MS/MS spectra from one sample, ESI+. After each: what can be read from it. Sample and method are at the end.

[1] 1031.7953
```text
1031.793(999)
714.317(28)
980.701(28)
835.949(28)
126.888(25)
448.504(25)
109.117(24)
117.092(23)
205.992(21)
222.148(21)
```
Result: No annotation. Elutes at 420 s.

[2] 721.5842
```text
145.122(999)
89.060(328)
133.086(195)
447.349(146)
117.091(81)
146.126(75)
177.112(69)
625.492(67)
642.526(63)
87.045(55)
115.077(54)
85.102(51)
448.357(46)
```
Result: No annotation. Elutes at 387 s.

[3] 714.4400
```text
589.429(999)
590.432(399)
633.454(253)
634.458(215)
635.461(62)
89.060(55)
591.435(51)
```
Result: Not annotated. Elutes at 366 s.

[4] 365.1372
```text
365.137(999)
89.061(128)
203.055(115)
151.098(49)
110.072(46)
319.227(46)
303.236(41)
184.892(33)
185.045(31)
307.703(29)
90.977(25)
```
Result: No confident match or formula. Elutes at 425 s.

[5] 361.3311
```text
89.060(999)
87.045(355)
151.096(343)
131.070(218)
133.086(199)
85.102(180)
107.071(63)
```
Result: The ion is C21H45O4+. Class: Organooxygen compounds. (p = 0.99). Elutes at 373 s.
Fragment ions: 151.096 = C6H15O4+ | 131.070 = C6H11O3+ | 107.071 = C4H11O3+ | 87.045 = C4H7O2+ | 85.102 = C6H13+

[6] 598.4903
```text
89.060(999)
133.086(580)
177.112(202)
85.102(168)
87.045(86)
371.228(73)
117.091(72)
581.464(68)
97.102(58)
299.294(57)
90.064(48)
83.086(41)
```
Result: The ion is C31H68NO9+. Class: Organooxygen compounds. (p = 1.00). Elutes at 378 s.
Fragment ions: 581.464 = C31H65O9+ | 371.228 = C16H35O9+ | 299.294 = C19H39O2+ | 117.091 = C6H13O2+ | 97.102 = C7H13+ | 87.045 = C4H7O2+ | 85.102 = C6H13+ | 83.086 = C6H11+

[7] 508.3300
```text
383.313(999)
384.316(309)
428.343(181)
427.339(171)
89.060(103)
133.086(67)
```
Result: Unknown. Elutes at 372 s.

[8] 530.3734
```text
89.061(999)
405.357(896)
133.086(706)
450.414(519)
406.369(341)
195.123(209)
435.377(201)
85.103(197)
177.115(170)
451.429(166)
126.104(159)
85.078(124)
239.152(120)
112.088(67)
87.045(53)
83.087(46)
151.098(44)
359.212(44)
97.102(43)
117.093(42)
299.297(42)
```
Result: No annotation. Elutes at 377 s.

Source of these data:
Organism listed for the study: Homo sapiens
Acquired on: Q Exactive
Preparation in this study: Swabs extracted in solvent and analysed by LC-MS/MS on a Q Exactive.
This injection: material: car surface swab; area: driver
Title: MS Group 3 through 3
Repository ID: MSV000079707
